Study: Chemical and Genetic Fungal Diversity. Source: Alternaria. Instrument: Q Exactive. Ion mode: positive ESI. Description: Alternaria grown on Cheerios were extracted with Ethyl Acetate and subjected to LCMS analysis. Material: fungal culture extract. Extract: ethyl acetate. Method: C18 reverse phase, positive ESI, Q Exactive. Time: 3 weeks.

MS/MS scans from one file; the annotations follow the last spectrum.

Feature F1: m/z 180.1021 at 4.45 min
main peaks [25-100%]: [56.9651; 120.0445 [C7H6NO+ (loss of C3H8O)]; 121.1012 [C9H13+ (loss of CHNO2)]; 133.0649 [C9H9O+ (loss of CH5NO)]; 134.0965 [C9H12N+ (loss of CH2O2)]; 149.0598 [C9H9O2+ (loss of CH5N)]; 180.1018 [C10H14NO2+ (precursor)]]
other peaks [0-25%]: [57.0702 [C4H9+ (loss of C6H5NO2)]; 81.0700 [C6H9+ (loss of C4H5NO2)]; 91.0542 [C7H7+ (loss of C3H7NO2)]; 93.0699 [C7H9+ (loss of C3H5NO2)]; 95.0856 [C7H11+ (loss of C3H3NO2)]; 97.9914; 105.0700 [C8H9+ (loss of C2H5NO2)]; 107.0856 [C8H11+ (loss of C2H3NO2)]; 116.0020; 119.0856 [C9H11+ (loss of CH3NO2)]; 121.0648 [C8H9O+ (loss of C2H5NO)]; 124.0394 [C6H6NO2+ (loss of C4H8)]; 135.0807 [C9H11O+ (loss of CH3NO)]; 135.1168; 138.0550 [C7H8NO2+ (loss of C3H6)]; 138.0914 [C8H12NO+ (loss of C2H2O)]; 150.0632; 152.1069 [C9H14NO+ (loss of CO)]; 161.0598; 161.1326; 163.0752 [C10H11O2+ (loss of NH3)]]
Feature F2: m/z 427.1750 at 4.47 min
main peaks [25-100%]: [95.0492 [C6H7O+]; 109.0649 [C7H9O+]; 135.0442 [C8H7O2+]; 149.0598 [C9H9O2+]; 187.0755 [C12H11O2+]; 201.0547 [C12H9O3+]; 205.0860 [C12H13O3+]; 209.1172 [C12H17O3+]; 266.1176; 267.1745 [C19H23O+ (loss of C5H4O6)]; 391.1540 [C24H23O5+ (loss of 2 H2O)]; 409.1639 [C24H25O6+ (loss of H2O)]; 427.1723 [C24H27O7+ (precursor)]]
other peaks [0-25%]: [85.0648 [C5H9O+]; 99.0442 [C5H7O2+]; 113.0598 [C6H9O2+]; 121.0285 [C7H5O2+]; 147.0440 [C9H7O2+]; 159.0805 [C11H11O+]; 198.1128; 203.0702 [C12H11O3+]; 207.1014 [C12H15O3+]; 249.1639 [C19H21+ (loss of C5H6O7)]; 259.0593 [C14H11O5+ (loss of C10H16O2)]; 283.0967 [C17H15O4+ (loss of C7H12O3)]; 335.1271 [C21H19O4+ (loss of C3H8O3)]; 355.1566; 409.2745]
Feature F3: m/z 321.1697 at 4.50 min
main peaks [25-100%]: [123.0441 [C7H7O2+ (loss of C11H18O3)]; 163.1117 [C11H15O+ (loss of C7H10O4)]; 181.1223 [C11H17O2+ (loss of C7H8O3)]; 257.1537 [C17H21O2+ (loss of CH2O2 + H2O)]; 267.1381 [C18H19O2+ (loss of 3 H2O)]; 285.1485 [C18H21O3+ (loss of 2 H2O)]; 303.1591 [C18H23O4+ (loss of H2O)]; 321.1694 [C18H25O5+ (precursor)]]
other peaks [0-25%]: [95.0492 [C6H7O+]; 107.0855 [C8H11+]; 119.0855 [C9H11+]; 121.1012 [C9H13+]; 133.1012 [C10H13+ (loss of C8H12O5)]; 141.0547 [C7H9O3+ (loss of C11H16O2)]; 145.1012 [C11H13+ (loss of C7H12O5)]; 161.0961 [C11H13O+ (loss of C7H12O4)]; 164.1152; 175.1118 [C12H15O+ (loss of C6H10O4)]; 179.1067 [C11H15O2+ (loss of C7H10O3)]; 193.1224 [C12H17O2+ (loss of C6H8O3)]; 221.1331 [C17H17+ (loss of CH8O5)]; 225.1273 [C16H17O+ (loss of C2H8O4)]; 239.1431 [C17H19O+ (loss of CH6O4)]; 243.1380 [C16H19O2+ (loss of C2H6O3)]; 249.1274 [C18H17O+ (loss of H8O4)]; 268.1416; 286.1519; 304.1624]

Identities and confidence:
F1 (180.1021): The ion is C10H14NO2+. Possibly formed in the source.
F2 (427.1750): Ion formula probably C24H27O7+.
F3 (321.1697): Likely formula C18H24O5 ([M+H]+, ion C18H25O5+).
Structure candidates for C18H24O5 [M+H]+, most likely first: CC12CCC3C(CCC4(O)C(O)C(=O)C=CC34O)C1CCC2=O (0.04) | Tricycloalternarene L, CC(CCC(=O)O)C1=CCC2(C)OC3=C(CC12)C(=O)CCC3O (0.03) | Tricycloalternarene a, CC(CCC(=O)O)C1=CCC2(C)OC3=C(CC12)C(=O)C(O)CC3 (0.03) | none of these (0.90)
